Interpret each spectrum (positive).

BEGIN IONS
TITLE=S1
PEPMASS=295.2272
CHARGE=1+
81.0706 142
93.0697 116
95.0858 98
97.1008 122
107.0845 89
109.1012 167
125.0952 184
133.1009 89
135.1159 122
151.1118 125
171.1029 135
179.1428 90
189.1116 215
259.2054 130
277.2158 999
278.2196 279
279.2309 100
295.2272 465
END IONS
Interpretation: The ion is C18H31O3+. (p = 1.00). Observed at 306 s.
Fragment ions: 81.0706 C6H9+; 93.0697 C7H9+; 95.0858 C7H11+; 97.1008 C7H13+; 109.1012 C8H13+; 125.0952 C8H13O+; 133.1009 C10H13+; 135.1159 C10H15+; 151.1118 C10H15O+; 179.1428 C12H19O+; 259.2054 C18H27O+ (loss of 2 H2O); 277.2158 C18H29O2+ (loss of H2O); 295.2272 precursor

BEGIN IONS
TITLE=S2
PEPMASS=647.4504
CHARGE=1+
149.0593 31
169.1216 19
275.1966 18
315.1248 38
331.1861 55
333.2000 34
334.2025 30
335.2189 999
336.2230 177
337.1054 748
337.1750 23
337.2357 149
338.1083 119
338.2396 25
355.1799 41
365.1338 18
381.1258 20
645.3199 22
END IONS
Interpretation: The ion is C36H64NaO8+. (p = 0.98). Observed at 308 s.
Fragment ions: 335.2189 C18H32NaO4+

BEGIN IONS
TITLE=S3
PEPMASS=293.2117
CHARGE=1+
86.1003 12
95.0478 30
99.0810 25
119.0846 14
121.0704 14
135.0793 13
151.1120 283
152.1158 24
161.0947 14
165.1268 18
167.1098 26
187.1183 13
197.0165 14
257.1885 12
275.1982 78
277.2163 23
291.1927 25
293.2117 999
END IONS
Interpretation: The ion is C18H29O3+. (p = 0.91). Observed at 330 s.
Structure candidates for C18H28O3 [M+H]+, most likely first: Mueggelone, CCC=CCC1OC1C=CC1CCCCCCCC(=O)O1, p=0.19; not listed, p=0.81
Fragment ions: 99.0810 C6H11O+; 119.0846 C9H11+; 151.1120 C10H15O+; 165.1268 C11H17O+; 293.2117 precursor

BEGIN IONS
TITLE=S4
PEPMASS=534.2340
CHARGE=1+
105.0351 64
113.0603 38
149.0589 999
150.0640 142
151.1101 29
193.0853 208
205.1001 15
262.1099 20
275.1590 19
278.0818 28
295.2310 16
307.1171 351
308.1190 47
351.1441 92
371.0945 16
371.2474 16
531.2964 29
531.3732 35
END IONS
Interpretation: Ion C27H36NO10+, likely [M+NH4]+ of C27H32O10; structure open. Likely class: Benzene and substituted derivatives. (p = 0.95). Observed at 339 s.
Structure candidates for C27H32O10 [M+NH4]+, most likely first: O=C(CCCC(=O)OCCOCCOC(=O)c1ccccc1)OCCOCCOC(=O)c1ccccc1 (in silico), p=0.20; not listed, p=0.80
Fragment ions: 149.0589 C9H9O2+; 193.0853 C11H13O3+; 307.1171 C16H19O6+; 351.1441 C18H23O7+

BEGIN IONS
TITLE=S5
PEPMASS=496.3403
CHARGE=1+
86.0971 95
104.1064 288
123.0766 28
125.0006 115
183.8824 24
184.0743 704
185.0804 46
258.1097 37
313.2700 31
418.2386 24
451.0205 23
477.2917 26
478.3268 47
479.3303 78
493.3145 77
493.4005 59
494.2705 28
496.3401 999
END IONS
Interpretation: lysophosphatidylcholine; LPC 16:0; C24H50NO7P; [M+H]+. Branching and the place of the chain on the backbone are not determined. Observed at 346 s.
Fragment ions: 86.0971 C5H12N+; 104.1064 C5H14NO+; 125.0006 C2H6O4P+; 258.1097 C8H21NO6P+; 478.3268 C24H49NO6P+ (loss of H2O); 496.3401 precursor

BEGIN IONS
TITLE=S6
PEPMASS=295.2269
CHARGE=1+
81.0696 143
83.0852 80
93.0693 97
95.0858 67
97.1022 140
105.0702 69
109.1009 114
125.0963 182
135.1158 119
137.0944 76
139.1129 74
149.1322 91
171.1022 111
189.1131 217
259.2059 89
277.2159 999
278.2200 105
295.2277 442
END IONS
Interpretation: The ion is C18H31O3+. (p = 1.00). Observed at 307 s.
Fragment ions: 81.0696 C6H9+; 83.0852 C6H11+; 93.0693 C7H9+; 95.0858 C7H11+; 105.0702 C8H9+; 109.1009 C8H13+; 125.0963 C8H13O+; 135.1158 C10H15+; 149.1322 C11H17+; 171.1022 C9H15O3+; 259.2059 C18H27O+ (loss of 2 H2O); 277.2159 C18H29O2+ (loss of H2O); 295.2277 precursor

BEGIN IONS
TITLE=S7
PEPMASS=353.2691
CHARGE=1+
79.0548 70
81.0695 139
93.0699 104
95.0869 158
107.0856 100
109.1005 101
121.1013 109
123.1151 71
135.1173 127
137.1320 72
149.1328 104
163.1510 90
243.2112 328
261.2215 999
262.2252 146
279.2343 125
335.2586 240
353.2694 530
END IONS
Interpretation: Ion C21H37O4+, likely [M+H]+ of C21H36O4; structure open. Likely class: Fatty Acyls. (p = 0.98). Observed at 323 s.
Fragment ions: 79.0548 C6H7+; 81.0695 C6H9+; 93.0699 C7H9+; 107.0856 C8H11+; 109.1005 C8H13+; 121.1013 C9H13+; 135.1173 C10H15+; 137.1320 C10H17+; 149.1328 C11H17+; 243.2112 C18H27+; 261.2215 C18H29O+ (loss of C3H8O3); 335.2586 C21H35O3+ (loss of H2O); 353.2694 precursor

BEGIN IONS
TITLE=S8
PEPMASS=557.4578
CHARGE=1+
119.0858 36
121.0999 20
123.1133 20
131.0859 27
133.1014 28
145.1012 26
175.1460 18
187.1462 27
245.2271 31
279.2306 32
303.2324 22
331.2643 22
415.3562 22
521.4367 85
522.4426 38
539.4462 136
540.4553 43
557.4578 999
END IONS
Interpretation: Tentative composition C36H61O4+. (p = 0.88). Observed at 347 s.
Fragment ions: 119.0858 C9H11+; 131.0859 C10H11+; 133.1014 C10H13+; 145.1012 C11H13+; 245.2271 C18H29+; 279.2306 C18H31O2+; 303.2324 C20H31O2+; 331.2643 C22H35O2+; 415.3562 C28H47O2+; 521.4367 C36H57O2+ (loss of 2 H2O); 539.4462 C36H59O3+ (loss of H2O); 540.4553 C36H60O3+•; 557.4578 precursor

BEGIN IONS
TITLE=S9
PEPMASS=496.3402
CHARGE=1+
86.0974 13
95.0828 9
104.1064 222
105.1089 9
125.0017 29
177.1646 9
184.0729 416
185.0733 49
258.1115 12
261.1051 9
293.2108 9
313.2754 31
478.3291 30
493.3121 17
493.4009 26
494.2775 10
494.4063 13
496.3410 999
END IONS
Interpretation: [M+H]+ of LPC 16:0, C24H50NO7P (rule-based lipid annotation). The spectrum gives chain length, not branching or attachment site. Observed at 344 s.
Fragment ions: 104.1064 C5H14NO+; 184.0729 C5H15NO4P+; 478.3291 C24H49NO6P+ (loss of H2O); 496.3410 precursor

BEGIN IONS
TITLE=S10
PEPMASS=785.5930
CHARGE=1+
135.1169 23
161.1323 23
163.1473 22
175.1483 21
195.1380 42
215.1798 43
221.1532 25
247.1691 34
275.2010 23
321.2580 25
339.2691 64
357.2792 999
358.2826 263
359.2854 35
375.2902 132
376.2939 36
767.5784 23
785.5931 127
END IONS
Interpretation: The ion is C48H81O8+. Likely class: Steroids and steroid derivatives. (p = 1.00). Observed at 314 s.
Fragment ions: 195.1380 C12H19O2+; 215.1798 C16H23+; 339.2691 C24H35O+; 357.2792 C24H37O2+; 375.2902 C24H39O3+; 785.5931 precursor

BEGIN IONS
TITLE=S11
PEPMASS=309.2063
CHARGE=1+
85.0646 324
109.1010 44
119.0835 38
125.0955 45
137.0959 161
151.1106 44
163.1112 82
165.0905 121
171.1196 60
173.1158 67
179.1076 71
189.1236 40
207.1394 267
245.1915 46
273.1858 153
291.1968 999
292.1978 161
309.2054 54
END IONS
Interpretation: The ion is C18H29O4+. (p = 0.96). Observed at 306 s.
Structure candidates for C18H28O4 [M+H]+, most likely first: 9-A1-PhytoP, CCC1C=CC(=O)C1C=CC(O)CCCCCCCC(=O)O, p=0.05; C=CCC1OC2OC3(C)CCC4C(C)CCC(OC24O3)C1C, p=0.04; 9-J1-PhytoP, CCC1C(=O)C=CC1C=CC(O)CCCCCCCC(=O)O, p=0.03; not listed, p=0.88
Fragment ions: 85.0646 C5H9O+; 109.1010 C8H13+; 125.0955 C8H13O+; 137.0959 C9H13O+; 163.1112 C11H15O+; 165.0905 C10H13O2+; 179.1076 C11H15O2+; 273.1858 C18H25O2+ (loss of 2 H2O); 291.1968 C18H27O3+ (loss of H2O); 309.2054 precursor

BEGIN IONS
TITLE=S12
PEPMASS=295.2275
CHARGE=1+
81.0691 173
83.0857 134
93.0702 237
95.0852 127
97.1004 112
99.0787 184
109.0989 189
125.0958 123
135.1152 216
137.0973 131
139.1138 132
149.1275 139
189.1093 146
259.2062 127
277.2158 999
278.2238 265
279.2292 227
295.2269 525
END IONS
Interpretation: The ion is C18H31O3+. (p = 1.00). Observed at 308 s.
Fragment ions: 81.0691 C6H9+; 83.0857 C6H11+; 93.0702 C7H9+; 95.0852 C7H11+; 97.1004 C7H13+; 125.0958 C8H13O+; 259.2062 C18H27O+ (loss of 2 H2O); 277.2158 C18H29O2+ (loss of H2O); 278.2238 C18H30O2+•; 295.2269 precursor

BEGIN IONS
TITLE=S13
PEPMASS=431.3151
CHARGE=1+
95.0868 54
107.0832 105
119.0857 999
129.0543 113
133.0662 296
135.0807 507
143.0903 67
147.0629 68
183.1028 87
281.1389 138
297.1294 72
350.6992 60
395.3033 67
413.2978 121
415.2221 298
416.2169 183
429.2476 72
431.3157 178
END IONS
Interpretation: The ion is C27H43O4+. (p = 0.94). Observed at 303 s.
Fragment ions: 119.0857 C9H11+; 129.0543 C6H9O3+; 135.0807 C9H11O+; 431.3157 precursor

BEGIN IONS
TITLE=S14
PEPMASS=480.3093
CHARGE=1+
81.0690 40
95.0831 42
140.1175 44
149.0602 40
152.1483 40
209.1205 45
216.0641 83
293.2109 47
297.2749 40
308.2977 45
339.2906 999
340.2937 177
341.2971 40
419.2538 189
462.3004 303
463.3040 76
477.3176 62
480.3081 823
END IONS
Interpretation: Fragments are those of a lysophosphatidylethanolamine. Mass fits LPE 18:1, C23H46NO7P, as [M+H]+. Observed at 350 s.
Fragment ions: 81.0690 C6H9+; 216.0641 C5H15NO6P+; 339.2906 C21H39O3+; 419.2538 C21H40O6P+ (loss of C2H7NO); 480.3081 precursor

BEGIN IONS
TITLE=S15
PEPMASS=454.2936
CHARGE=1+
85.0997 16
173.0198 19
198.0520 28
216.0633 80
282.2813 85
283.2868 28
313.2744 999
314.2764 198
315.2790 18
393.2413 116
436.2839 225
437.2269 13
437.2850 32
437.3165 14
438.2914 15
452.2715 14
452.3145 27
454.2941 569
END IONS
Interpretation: Lipid: LPE 16:0 (C21H44NO7P, [M+H]+). Observed at 341 s.
Fragment ions: 216.0633 C5H15NO6P+; 313.2744 C19H37O3+; 393.2413 C19H38O6P+ (loss of C2H7NO); 436.2839 C21H43NO6P+ (loss of H2O); 454.2941 precursor

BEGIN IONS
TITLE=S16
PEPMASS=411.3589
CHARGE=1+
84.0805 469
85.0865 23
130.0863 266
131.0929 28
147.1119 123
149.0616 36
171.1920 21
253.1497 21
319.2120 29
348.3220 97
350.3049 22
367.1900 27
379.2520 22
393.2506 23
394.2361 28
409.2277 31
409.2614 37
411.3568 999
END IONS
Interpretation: Ion C24H47N2O3+, likely [M+H]+ of C24H46N2O3; structure open. Likely class: Carboxylic acids and derivatives. (p = 0.99). Observed at 344 s.
Fragment ions: 84.0805 C5H10N+; 130.0863 C6H12NO2+; 147.1119 C6H15N2O2+; 350.3049 C22H40NO2+ (loss of C2H7NO); 411.3568 precursor

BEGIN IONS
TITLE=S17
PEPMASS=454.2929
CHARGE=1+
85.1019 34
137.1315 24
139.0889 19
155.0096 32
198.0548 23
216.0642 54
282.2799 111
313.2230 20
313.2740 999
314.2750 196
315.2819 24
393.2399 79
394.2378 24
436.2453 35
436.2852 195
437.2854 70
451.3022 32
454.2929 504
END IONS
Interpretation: LPE 16:0, C21H44NO7P, [M+H]+; lysophosphatidylethanolamine by its class-specific fragments. Observed at 341 s.
Fragment ions: 216.0642 C5H15NO6P+; 282.2799 C18H36NO+; 313.2740 C19H37O3+; 393.2399 C19H38O6P+ (loss of C2H7NO); 454.2929 precursor

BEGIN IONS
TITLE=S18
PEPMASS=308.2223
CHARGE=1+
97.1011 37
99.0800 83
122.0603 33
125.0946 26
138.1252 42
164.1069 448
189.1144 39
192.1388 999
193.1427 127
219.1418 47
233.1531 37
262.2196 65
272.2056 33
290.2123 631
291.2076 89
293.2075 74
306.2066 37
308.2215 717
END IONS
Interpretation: Ion C18H30NO3+, likely [M+H]+ of C18H29NO3; structure open. (p = 0.94). Observed at 333 s.
Structure candidates for C18H29NO3 [M+H]+, most likely first: CCCCCc1ccc(C(=O)CCCCCCCC(=O)O)[nH]1 (in silico), p=0.15; not listed, p=0.85
Fragment ions: 99.0800 C6H11O+; 164.1069 C10H14NO+; 192.1388 C12H18NO+; 290.2123 C18H28NO2+ (loss of H2O); 308.2215 precursor

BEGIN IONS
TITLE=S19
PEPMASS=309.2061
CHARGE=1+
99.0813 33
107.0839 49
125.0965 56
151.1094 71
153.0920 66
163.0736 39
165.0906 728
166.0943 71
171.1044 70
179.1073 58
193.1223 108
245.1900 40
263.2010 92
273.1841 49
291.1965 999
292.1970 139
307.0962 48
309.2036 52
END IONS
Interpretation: Ion C18H29O4+, likely [M+H]+ of C18H28O4; structure open. (p = 0.95). Observed at 341 s.
Structure candidates for C18H28O4 [M+H]+, most likely first: CCCc1oc(C(=O)CCCCCCCC(=O)O)c(C)c1C (in silico), p=0.13; not listed, p=0.87
Fragment ions: 125.0965 C8H13O+; 153.0920 C9H13O2+; 165.0906 C10H13O2+; 179.1073 C11H15O2+; 193.1223 C12H17O2+; 263.2010 C17H27O2+ (loss of CH2O2); 273.1841 C18H25O2+ (loss of 2 H2O); 291.1965 C18H27O3+ (loss of H2O); 309.2036 precursor

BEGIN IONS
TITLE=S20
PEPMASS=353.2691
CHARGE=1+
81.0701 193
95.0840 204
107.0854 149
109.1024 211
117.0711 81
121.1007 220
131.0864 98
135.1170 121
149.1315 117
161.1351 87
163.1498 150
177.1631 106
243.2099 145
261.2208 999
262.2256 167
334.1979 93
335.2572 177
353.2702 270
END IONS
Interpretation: Ion C21H37O4+, likely [M+H]+ of C21H36O4; structure open. Likely class: Fatty Acyls. (p = 0.97). Observed at 324 s.
Fragment ions: 81.0701 C6H9+; 107.0854 C8H11+; 121.1007 C9H13+; 131.0864 C10H11+; 135.1170 C10H15+; 149.1315 C11H17+; 177.1631 C13H21+; 243.2099 C18H27+; 261.2208 C18H29O+ (loss of C3H8O3); 335.2572 C21H35O3+ (loss of H2O); 353.2702 precursor

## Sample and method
Source: Homo sapiens
MS platform: maXis
Study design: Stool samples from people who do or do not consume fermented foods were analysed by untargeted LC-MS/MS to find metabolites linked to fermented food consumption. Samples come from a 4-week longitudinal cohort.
Material: feces
Data set: Danone fermentation study
